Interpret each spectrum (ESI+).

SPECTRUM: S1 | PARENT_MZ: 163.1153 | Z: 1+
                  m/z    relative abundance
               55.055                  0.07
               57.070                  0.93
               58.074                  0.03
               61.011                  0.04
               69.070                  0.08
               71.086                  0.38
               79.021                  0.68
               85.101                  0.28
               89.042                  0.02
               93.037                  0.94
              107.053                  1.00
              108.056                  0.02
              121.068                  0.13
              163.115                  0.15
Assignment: Likely formula C8H18OS ([M+H]+, ion C8H19OS+). (p = 0.99). Observed at 2.5 min.
Annotated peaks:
- 55.055 = C4H7+
- 57.070 = C4H9+
- 61.011 = C2H5S+
- 69.070 = C5H9+
- 71.086 = C5H11+
- 79.021 = C2H7OS+
- 85.101 = C6H13+
- 93.037 = C3H9OS+
- 107.053 = C4H11OS+
- 121.068 = C5H13OS+
- 163.115 = C8H19OS+ (precursor)

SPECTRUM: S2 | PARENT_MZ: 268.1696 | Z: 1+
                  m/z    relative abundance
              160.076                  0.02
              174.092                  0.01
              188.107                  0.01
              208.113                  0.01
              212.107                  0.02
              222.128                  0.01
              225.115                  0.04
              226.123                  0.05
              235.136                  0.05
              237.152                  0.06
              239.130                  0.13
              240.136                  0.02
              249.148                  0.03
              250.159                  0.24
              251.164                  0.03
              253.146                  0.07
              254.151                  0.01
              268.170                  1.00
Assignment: Ion formula C18H22NO+; adduct and structure open. (p = 0.99). Observed at 2.5 min.
Annotated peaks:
- 160.076 = C10H10NO+
- 174.092 = C11H12NO+
- 188.107 = C12H14NO+
- 208.113 = C15H14N+
- 212.107 = C14H14NO+
- 222.128 = C16H16N+
- 225.115 = C15H15NO+•
- 226.123 = C15H16NO+
- 235.136 = C17H17N+•
- 237.152 = C17H19N+•
- 239.130 = C16H17NO+•
- 250.159 = C18H20N+
- 253.146 = C17H19NO+•
- 268.170 = C18H22NO+ (precursor)

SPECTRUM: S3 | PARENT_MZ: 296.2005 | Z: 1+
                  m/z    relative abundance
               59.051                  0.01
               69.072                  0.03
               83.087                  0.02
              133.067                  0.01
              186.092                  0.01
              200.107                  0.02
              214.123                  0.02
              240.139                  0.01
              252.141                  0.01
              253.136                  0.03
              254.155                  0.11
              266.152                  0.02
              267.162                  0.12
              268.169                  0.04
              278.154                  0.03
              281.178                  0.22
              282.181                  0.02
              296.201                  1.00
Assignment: Ion formula C20H26NO+; adduct and structure open. (p = 0.99). Observed at 2.6 min.
Annotated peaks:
- 186.092 = C12H12NO+
- 200.107 = C13H14NO+
- 214.123 = C14H16NO+
- 240.139 = C16H18NO+
- 254.155 = C17H20NO+
- 267.162 = C18H21NO+•
- 268.169 = C18H22NO+
- 281.178 = C19H23NO+•
- 296.201 = C20H26NO+ (precursor)

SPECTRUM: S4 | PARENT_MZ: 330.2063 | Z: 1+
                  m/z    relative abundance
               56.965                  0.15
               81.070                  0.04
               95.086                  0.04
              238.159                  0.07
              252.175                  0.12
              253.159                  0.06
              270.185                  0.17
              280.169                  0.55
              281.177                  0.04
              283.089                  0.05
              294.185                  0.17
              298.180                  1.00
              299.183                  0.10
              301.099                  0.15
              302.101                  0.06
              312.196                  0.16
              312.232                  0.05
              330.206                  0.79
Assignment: Likely formula C20H27NO3 ([M+H]+, ion C20H28NO3+). (p = 0.78). Observed at 2.6 min.
Annotated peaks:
- 81.070 = C6H9+
- 95.086 = C7H11+
- 238.159 = C17H20N+
- 252.175 = C18H22N+
- 253.159 = C18H21O+
- 270.185 = C18H24NO+
- 280.169 = C19H22NO+
- 294.185 = C20H24NO+
- 298.180 = C19H24NO2+
- 312.196 = C20H26NO2+
- 330.206 = C20H28NO3+ (precursor)

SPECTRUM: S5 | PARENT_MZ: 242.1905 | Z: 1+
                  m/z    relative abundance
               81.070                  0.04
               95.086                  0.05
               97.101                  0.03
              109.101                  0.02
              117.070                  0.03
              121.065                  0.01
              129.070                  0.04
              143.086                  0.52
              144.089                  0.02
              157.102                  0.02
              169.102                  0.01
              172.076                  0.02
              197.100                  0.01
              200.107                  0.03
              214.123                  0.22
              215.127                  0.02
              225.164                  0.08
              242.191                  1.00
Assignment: Ion formula C17H24N+; adduct and structure open. (p = 0.99). Observed at 2.6 min.
Annotated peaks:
- 81.070 = C6H9+
- 95.086 = C7H11+
- 97.101 = C7H13+
- 117.070 = C9H9+
- 129.070 = C10H9+
- 143.086 = C11H11+
- 157.102 = C12H13+
- 225.164 = C17H21+
- 242.191 = C17H24N+ (precursor)

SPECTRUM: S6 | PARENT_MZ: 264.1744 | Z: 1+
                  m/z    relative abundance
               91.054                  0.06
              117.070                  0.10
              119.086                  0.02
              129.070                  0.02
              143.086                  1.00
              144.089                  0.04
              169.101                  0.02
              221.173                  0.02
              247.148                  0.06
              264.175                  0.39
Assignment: Ion formula C19H22N+; adduct and structure open. (p = 0.95). Observed at 2.6 min.
Annotated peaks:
- 91.054 = C7H7+
- 117.070 = C9H9+
- 143.086 = C11H11+
- 247.148 = C19H19+
- 264.175 = C19H22N+ (precursor)

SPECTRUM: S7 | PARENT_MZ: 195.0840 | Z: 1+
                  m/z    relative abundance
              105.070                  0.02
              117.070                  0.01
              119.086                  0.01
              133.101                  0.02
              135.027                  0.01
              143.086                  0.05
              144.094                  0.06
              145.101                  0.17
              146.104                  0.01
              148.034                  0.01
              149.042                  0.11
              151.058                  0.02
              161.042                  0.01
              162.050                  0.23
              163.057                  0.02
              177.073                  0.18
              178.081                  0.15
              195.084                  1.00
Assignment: Ion formula C11H15OS+; adduct and structure open. (p = 1.00). Observed at 2.6 min.
Annotated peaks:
- 105.070 = C8H9+
- 119.086 = C9H11+
- 133.101 = C10H13+
- 135.027 = C8H7S+
- 143.086 = C11H11+
- 144.094 = C11H12+•
- 145.101 = C11H13+
- 149.042 = C9H9S+
- 151.058 = C9H11S+
- 162.050 = C10H10S+•
- 163.057 = C10H11S+
- 177.073 = C11H13S+
- 178.081 = C11H14S+•
- 195.084 = C11H15OS+ (precursor)

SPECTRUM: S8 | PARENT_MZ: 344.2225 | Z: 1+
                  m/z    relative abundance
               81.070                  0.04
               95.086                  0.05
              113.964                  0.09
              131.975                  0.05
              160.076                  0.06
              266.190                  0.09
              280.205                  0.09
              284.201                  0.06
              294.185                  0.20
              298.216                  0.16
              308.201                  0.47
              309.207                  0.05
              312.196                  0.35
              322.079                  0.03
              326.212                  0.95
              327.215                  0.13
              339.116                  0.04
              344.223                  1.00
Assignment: Likely formula C21H29NO3 ([M+H]+, ion C21H30NO3+). (p = 0.96). Observed at 2.7 min.
Annotated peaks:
- 81.070 = C6H9+
- 95.086 = C7H11+
- 160.076 = C10H10NO+
- 266.190 = C19H24N+
- 280.205 = C20H26N+
- 284.201 = C19H26NO+
- 294.185 = C20H24NO+
- 298.216 = C20H28NO+
- 308.201 = C21H26NO+
- 312.196 = C20H26NO2+
- 326.212 = C21H28NO2+
- 344.223 = C21H30NO3+ (precursor)

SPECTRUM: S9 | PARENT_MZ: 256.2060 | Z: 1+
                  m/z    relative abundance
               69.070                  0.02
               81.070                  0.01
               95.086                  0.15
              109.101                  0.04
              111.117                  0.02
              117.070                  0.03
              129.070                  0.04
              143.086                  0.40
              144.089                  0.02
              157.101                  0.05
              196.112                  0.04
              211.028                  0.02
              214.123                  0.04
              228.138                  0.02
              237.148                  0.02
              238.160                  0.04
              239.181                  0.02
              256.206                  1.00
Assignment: Ion formula C18H26N+; adduct and structure open. (p = 1.00). Observed at 2.7 min.
Annotated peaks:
- 69.070 = C5H9+
- 95.086 = C7H11+
- 109.101 = C8H13+
- 111.117 = C8H15+
- 117.070 = C9H9+
- 129.070 = C10H9+
- 143.086 = C11H11+
- 157.101 = C12H13+
- 239.181 = C18H23+
- 256.206 = C18H26N+ (precursor)

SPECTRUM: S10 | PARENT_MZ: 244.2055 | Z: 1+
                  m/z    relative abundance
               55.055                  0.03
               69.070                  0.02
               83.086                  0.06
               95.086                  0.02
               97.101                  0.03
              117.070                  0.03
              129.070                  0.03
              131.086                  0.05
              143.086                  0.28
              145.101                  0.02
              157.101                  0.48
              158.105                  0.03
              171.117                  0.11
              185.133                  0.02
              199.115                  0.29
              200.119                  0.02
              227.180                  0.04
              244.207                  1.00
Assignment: Ion formula C17H26N+; adduct and structure open. (p = 0.99). Observed at 2.7 min.
Annotated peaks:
- 55.055 = C4H7+
- 69.070 = C5H9+
- 83.086 = C6H11+
- 97.101 = C7H13+
- 117.070 = C9H9+
- 129.070 = C10H9+
- 131.086 = C10H11+
- 143.086 = C11H11+
- 145.101 = C11H13+
- 157.101 = C12H13+
- 171.117 = C13H15+
- 185.133 = C14H17+
- 227.180 = C17H23+
- 244.207 = C17H26N+ (precursor)

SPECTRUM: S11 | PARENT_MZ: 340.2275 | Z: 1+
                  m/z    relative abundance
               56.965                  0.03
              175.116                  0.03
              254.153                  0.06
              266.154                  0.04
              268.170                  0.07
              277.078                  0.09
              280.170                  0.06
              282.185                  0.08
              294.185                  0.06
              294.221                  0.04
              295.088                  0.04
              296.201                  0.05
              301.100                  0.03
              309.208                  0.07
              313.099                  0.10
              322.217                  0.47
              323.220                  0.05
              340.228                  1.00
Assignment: Likely formula C22H29NO2 ([M+H]+, ion C22H30NO2+). (p = 0.86). Observed at 2.7 min.
Annotated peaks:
- 254.153 = C17H20NO+
- 266.154 = C18H20NO+
- 268.170 = C18H22NO+
- 280.170 = C19H22NO+
- 282.185 = C19H24NO+
- 294.185 = C20H24NO+
- 294.221 = C21H28N+
- 296.201 = C20H26NO+
- 309.208 = C21H27NO+•
- 322.217 = C22H28NO+
- 340.228 = C22H30NO2+ (precursor)

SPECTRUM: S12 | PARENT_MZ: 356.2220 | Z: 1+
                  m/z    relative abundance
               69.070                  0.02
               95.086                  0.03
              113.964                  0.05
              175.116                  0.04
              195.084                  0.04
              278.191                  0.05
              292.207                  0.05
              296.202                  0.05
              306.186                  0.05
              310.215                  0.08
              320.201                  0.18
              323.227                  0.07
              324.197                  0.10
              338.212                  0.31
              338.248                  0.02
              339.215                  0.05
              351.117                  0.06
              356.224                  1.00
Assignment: Ion formula C22H30NO3+; adduct and structure open. (p = 0.95). Observed at 2.7 min.
Annotated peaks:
- 69.070 = C5H9+
- 95.086 = C7H11+
- 278.191 = C20H24N+
- 292.207 = C21H26N+
- 296.202 = C20H26NO+
- 306.186 = C21H24NO+
- 310.215 = C21H28NO+
- 320.201 = C22H26NO+
- 324.197 = C21H26NO2+
- 338.212 = C22H28NO2+
- 356.224 = C22H30NO3+ (precursor)

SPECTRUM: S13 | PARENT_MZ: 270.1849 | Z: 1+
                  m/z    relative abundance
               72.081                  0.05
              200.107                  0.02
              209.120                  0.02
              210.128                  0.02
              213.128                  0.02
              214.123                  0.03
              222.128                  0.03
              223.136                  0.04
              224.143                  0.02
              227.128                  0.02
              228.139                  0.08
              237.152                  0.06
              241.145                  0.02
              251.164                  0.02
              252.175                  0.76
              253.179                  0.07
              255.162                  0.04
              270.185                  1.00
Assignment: Ion formula C18H24NO+; adduct and structure open. (p = 1.00). Observed at 2.7 min.
Annotated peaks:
- 72.081 = C4H10N+
- 214.123 = C14H16NO+
- 222.128 = C16H16N+
- 228.139 = C15H18NO+
- 252.175 = C18H22N+
- 270.185 = C18H24NO+ (precursor)

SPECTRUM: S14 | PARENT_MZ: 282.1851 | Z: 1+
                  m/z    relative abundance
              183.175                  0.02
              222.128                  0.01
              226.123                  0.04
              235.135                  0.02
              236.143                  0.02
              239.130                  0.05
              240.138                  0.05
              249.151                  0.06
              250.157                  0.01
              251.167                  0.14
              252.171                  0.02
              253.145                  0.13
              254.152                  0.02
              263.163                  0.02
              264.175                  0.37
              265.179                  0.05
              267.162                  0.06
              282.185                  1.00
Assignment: Ion formula C19H24NO+; adduct and structure open. (p = 1.00). Observed at 2.7 min.
Annotated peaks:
- 226.123 = C15H16NO+
- 236.143 = C17H18N+
- 239.130 = C16H17NO+•
- 240.138 = C16H18NO+
- 249.151 = C18H19N+•
- 251.167 = C18H21N+•
- 253.145 = C17H19NO+•
- 264.175 = C19H22N+
- 267.162 = C18H21NO+•
- 282.185 = C19H24NO+ (precursor)

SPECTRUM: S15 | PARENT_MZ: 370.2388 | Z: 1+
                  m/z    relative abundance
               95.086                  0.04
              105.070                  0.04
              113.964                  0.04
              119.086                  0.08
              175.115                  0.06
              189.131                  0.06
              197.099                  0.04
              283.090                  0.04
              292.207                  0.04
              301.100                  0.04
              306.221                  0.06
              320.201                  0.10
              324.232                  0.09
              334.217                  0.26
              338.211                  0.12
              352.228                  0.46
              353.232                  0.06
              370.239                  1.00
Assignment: Likely formula C23H31NO3 ([M+H]+, ion C23H32NO3+). (p = 0.77). Observed at 2.8 min.
Structure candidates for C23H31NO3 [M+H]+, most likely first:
- 0.12 COC(=O)C1=C2CCC3=C2C2(C1)C1(C)CCC4C(C)CN(CC1CC3)C42O
- 0.04 Daphniyunnine A, COC(=O)C1CC23C(=O)C4CC5N(CC4C)CC(CCC4=C2C1CC4)C53C
- 0.84 not listed
Annotated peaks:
- 95.086 = C7H11+
- 105.070 = C8H9+
- 119.086 = C9H11+
- 292.207 = C21H26N+
- 306.221 = C22H28N+
- 320.201 = C22H26NO+
- 324.232 = C22H30NO+
- 334.217 = C23H28NO+
- 338.211 = C22H28NO2+
- 352.228 = C23H30NO2+
- 370.239 = C23H32NO3+ (precursor)

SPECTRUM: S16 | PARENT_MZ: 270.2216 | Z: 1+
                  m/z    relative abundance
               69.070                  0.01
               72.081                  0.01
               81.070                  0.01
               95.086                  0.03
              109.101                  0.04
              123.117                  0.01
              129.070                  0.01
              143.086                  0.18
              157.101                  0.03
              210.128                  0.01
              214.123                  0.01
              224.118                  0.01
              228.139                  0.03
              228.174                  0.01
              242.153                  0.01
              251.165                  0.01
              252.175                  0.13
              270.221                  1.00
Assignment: Ion formula C19H28N+; adduct and structure open. (p = 0.95). Observed at 2.8 min.
Annotated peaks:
- 69.070 = C5H9+
- 72.081 = C4H10N+
- 81.070 = C6H9+
- 95.086 = C7H11+
- 109.101 = C8H13+
- 123.117 = C9H15+
- 129.070 = C10H9+
- 143.086 = C11H11+
- 157.101 = C12H13+
- 228.174 = C16H22N+
- 270.221 = C19H28N+ (precursor)

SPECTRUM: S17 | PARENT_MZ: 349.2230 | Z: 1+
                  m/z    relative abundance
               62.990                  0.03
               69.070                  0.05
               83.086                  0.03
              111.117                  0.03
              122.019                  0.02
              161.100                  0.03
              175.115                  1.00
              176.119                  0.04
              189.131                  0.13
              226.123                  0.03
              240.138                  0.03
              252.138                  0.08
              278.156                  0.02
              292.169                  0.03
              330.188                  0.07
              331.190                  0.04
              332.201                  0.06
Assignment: Ion formula C18H37O2S2+; adduct and structure open. Another ion of the same compound would help confirm this. (p = 0.91). Observed at 2.9 min.
Annotated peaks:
- 69.070 = C5H9+
- 175.115 = C9H19OS+
- 189.131 = C10H21OS+

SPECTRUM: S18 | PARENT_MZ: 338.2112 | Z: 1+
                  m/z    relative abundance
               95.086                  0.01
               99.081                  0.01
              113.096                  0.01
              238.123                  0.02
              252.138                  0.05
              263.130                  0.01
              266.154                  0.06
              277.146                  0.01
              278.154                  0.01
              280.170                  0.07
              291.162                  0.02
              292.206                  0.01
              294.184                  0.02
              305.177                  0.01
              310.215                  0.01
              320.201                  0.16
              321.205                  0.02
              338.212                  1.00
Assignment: Ion formula C22H28NO2+; adduct and structure open. (p = 1.00). Observed at 2.9 min.
Annotated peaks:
- 95.086 = C7H11+
- 99.081 = C6H11O+
- 113.096 = C7H13O+
- 238.123 = C16H16NO+
- 252.138 = C17H18NO+
- 266.154 = C18H20NO+
- 278.154 = C19H20NO+
- 280.170 = C19H22NO+
- 291.162 = C20H21NO+•
- 292.206 = C21H26N+
- 294.184 = C20H24NO+
- 310.215 = C21H28NO+
- 320.201 = C22H26NO+
- 338.212 = C22H28NO2+ (precursor)

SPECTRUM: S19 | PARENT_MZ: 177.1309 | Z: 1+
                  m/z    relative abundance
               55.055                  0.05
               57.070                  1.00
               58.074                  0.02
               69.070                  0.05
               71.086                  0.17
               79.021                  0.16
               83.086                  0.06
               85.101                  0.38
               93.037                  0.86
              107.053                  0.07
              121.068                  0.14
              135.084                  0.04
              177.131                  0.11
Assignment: Likely formula C9H20OS ([M+H]+, ion C9H21OS+). (p = 0.97). Observed at 2.9 min.
Structure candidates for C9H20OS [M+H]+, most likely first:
- 0.23 1-hydroxysulfanylnonane, CCCCCCCCCSO
- 0.77 not listed
Annotated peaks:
- 55.055 = C4H7+
- 57.070 = C4H9+
- 69.070 = C5H9+
- 71.086 = C5H11+
- 79.021 = C2H7OS+
- 83.086 = C6H11+
- 85.101 = C6H13+
- 93.037 = C3H9OS+
- 107.053 = C4H11OS+
- 121.068 = C5H13OS+
- 135.084 = C6H15OS+
- 177.131 = C9H21OS+ (precursor)

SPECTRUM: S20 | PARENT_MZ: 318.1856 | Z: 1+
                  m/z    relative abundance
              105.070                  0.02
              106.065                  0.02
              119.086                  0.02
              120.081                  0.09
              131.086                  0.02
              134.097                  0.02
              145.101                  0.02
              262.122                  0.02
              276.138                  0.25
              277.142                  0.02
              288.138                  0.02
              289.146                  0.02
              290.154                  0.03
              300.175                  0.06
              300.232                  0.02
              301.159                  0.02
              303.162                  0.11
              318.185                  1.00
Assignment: Likely formula C22H23NO ([M+H]+, ion C22H24NO+). (p = 0.90). Observed at 2.9 min.
Annotated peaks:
- 105.070 = C8H9+
- 106.065 = C7H8N+
- 119.086 = C9H11+
- 120.081 = C8H10N+
- 131.086 = C10H11+
- 134.097 = C9H12N+
- 145.101 = C11H13+
- 262.122 = C18H16NO+
- 276.138 = C19H18NO+
- 288.138 = C20H18NO+
- 290.154 = C20H20NO+
- 300.175 = C22H22N+
- 301.159 = C22H21O+
- 303.162 = C21H21NO+•
- 318.185 = C22H24NO+ (precursor)

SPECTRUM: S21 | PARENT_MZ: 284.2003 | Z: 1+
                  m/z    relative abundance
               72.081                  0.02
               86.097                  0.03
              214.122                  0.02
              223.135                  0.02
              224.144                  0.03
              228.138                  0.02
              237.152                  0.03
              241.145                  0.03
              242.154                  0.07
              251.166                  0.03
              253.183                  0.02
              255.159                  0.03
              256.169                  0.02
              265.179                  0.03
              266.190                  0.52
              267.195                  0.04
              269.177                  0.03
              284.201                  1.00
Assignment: Ion formula C19H26NO+; adduct and structure open. (p = 0.99). Observed at 2.9 min.
Annotated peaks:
- 86.097 = C5H12N+
- 224.144 = C16H18N+
- 242.154 = C16H20NO+
- 266.190 = C19H24N+
- 284.201 = C19H26NO+ (precursor)

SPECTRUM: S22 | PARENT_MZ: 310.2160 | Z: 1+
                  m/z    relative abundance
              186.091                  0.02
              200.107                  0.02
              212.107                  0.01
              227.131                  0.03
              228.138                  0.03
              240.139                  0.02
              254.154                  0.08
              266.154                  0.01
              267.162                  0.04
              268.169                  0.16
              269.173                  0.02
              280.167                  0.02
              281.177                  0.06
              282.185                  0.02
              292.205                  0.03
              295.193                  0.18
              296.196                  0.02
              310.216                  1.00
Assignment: Likely formula C21H27NO ([M+H]+, ion C21H28NO+). (p = 0.86). Observed at 2.9 min.
Structure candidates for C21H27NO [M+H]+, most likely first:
- 0.11 Pseudopteroxazole, CC(C)=CC1CC(C)C2CCC(C)c3c2c1c(C)c1ncoc31
- 0.89 not listed
Annotated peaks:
- 186.091 = C12H12NO+
- 200.107 = C13H14NO+
- 212.107 = C14H14NO+
- 227.131 = C15H17NO+•
- 228.138 = C15H18NO+
- 240.139 = C16H18NO+
- 254.154 = C17H20NO+
- 266.154 = C18H20NO+
- 267.162 = C18H21NO+•
- 268.169 = C18H22NO+
- 281.177 = C19H23NO+•
- 282.185 = C19H24NO+
- 292.205 = C21H26N+
- 295.193 = C20H25NO+•
- 310.216 = C21H28NO+ (precursor)

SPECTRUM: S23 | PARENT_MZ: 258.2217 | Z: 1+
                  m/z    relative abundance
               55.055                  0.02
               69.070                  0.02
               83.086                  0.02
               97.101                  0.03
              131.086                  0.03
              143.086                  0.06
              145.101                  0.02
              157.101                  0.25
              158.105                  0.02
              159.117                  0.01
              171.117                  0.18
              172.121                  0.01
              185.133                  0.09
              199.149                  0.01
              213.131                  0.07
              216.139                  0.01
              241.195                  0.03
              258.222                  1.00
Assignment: Ion formula C18H28N+; adduct and structure open. (p = 0.99). Observed at 2.9 min.
Annotated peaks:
- 55.055 = C4H7+
- 69.070 = C5H9+
- 83.086 = C6H11+
- 97.101 = C7H13+
- 131.086 = C10H11+
- 143.086 = C11H11+
- 145.101 = C11H13+
- 157.101 = C12H13+
- 159.117 = C12H15+
- 171.117 = C13H15+
- 185.133 = C14H17+
- 199.149 = C15H19+
- 241.195 = C18H25+
- 258.222 = C18H28N+ (precursor)

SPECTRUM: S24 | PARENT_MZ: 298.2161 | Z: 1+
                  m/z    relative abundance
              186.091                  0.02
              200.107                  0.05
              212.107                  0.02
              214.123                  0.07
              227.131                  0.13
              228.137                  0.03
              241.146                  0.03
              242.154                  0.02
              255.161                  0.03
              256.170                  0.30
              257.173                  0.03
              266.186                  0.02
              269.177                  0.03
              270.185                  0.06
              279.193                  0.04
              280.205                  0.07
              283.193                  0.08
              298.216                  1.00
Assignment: Likely formula C20H27NO ([M+H]+, ion C20H28NO+). (p = 0.83). Observed at 3.0 min.
Annotated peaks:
- 186.091 = C12H12NO+
- 200.107 = C13H14NO+
- 212.107 = C14H14NO+
- 214.123 = C14H16NO+
- 227.131 = C15H17NO+•
- 241.146 = C16H19NO+•
- 242.154 = C16H20NO+
- 255.161 = C17H21NO+•
- 256.170 = C17H22NO+
- 269.177 = C18H23NO+•
- 270.185 = C18H24NO+
- 280.205 = C20H26N+
- 283.193 = C19H25NO+•
- 298.216 = C20H28NO+ (precursor)

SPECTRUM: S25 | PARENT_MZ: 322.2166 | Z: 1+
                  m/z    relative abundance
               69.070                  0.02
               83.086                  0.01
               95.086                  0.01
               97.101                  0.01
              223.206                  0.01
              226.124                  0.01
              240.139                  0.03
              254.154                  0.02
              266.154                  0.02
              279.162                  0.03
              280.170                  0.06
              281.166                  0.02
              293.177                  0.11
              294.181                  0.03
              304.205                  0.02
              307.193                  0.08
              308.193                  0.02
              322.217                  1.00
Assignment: Ion formula C22H28NO+; adduct and structure open. (p = 0.99). Observed at 3.0 min.
Annotated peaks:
- 69.070 = C5H9+
- 83.086 = C6H11+
- 95.086 = C7H11+
- 97.101 = C7H13+
- 226.124 = C15H16NO+
- 240.139 = C16H18NO+
- 254.154 = C17H20NO+
- 266.154 = C18H20NO+
- 279.162 = C19H21NO+•
- 280.170 = C19H22NO+
- 293.177 = C20H23NO+•
- 304.205 = C22H26N+
- 307.193 = C21H25NO+•
- 322.217 = C22H28NO+ (precursor)

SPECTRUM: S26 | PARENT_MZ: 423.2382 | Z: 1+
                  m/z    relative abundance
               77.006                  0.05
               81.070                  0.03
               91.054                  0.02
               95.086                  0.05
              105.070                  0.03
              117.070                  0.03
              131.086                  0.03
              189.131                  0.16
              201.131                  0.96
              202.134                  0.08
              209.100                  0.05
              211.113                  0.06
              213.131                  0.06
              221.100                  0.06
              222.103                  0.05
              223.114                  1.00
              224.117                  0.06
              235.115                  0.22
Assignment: No annotation. Observed at 3.0 min.

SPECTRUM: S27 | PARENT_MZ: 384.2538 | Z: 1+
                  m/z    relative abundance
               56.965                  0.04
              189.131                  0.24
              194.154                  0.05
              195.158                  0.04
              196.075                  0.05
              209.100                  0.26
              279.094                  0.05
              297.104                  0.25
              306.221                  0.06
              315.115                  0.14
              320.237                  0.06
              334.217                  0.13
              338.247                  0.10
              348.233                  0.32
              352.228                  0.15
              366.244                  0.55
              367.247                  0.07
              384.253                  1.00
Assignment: Ion formula C24H34NO3+; adduct and structure open. (p = 0.97). Observed at 3.0 min.
Annotated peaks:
- 194.154 = C12H20NO+
- 196.075 = C13H10NO+
- 306.221 = C22H28N+
- 320.237 = C23H30N+
- 334.217 = C23H28NO+
- 338.247 = C23H32NO+
- 348.233 = C24H30NO+
- 352.228 = C23H30NO2+
- 366.244 = C24H32NO2+
- 384.253 = C24H34NO3+ (precursor)

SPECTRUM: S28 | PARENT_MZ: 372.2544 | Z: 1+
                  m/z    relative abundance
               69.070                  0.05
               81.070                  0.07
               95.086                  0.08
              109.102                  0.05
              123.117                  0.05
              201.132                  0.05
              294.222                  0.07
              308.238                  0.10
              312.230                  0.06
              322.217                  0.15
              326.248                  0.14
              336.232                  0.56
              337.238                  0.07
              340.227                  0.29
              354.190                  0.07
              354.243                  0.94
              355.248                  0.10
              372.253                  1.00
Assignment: Likely formula C23H33NO3 ([M+H]+, ion C23H34NO3+). (p = 0.86). Observed at 3.0 min.
Annotated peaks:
- 69.070 = C5H9+
- 81.070 = C6H9+
- 95.086 = C7H11+
- 109.102 = C8H13+
- 123.117 = C9H15+
- 294.222 = C21H28N+
- 308.238 = C22H30N+
- 312.230 = C21H30NO+
- 322.217 = C22H28NO+
- 326.248 = C22H32NO+
- 336.232 = C23H30NO+
- 340.227 = C22H30NO2+
- 354.243 = C23H32NO2+
- 372.253 = C23H34NO3+ (precursor)

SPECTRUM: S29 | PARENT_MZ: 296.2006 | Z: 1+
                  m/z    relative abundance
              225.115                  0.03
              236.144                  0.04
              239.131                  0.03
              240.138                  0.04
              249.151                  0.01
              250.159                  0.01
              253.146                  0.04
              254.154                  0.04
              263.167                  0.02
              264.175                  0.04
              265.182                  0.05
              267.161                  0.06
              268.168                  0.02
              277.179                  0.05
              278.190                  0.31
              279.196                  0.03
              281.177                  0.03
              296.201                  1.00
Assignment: Ion formula C20H26NO+; adduct and structure open. (p = 0.99). Observed at 3.1 min.
Annotated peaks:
- 236.144 = C17H18N+
- 240.138 = C16H18NO+
- 250.159 = C18H20N+
- 253.146 = C17H19NO+•
- 254.154 = C17H20NO+
- 264.175 = C19H22N+
- 265.182 = C19H23N+•
- 267.161 = C18H21NO+•
- 268.168 = C18H22NO+
- 278.190 = C20H24N+
- 281.177 = C19H23NO+•
- 296.201 = C20H26NO+ (precursor)

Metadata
Source given for the study: environmental samples
MS platform: Q Exactive
Preparation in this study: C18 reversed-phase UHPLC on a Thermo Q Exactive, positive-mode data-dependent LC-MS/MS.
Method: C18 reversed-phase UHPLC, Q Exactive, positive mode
Data set: EMP 500 Metabolomics
Keywords: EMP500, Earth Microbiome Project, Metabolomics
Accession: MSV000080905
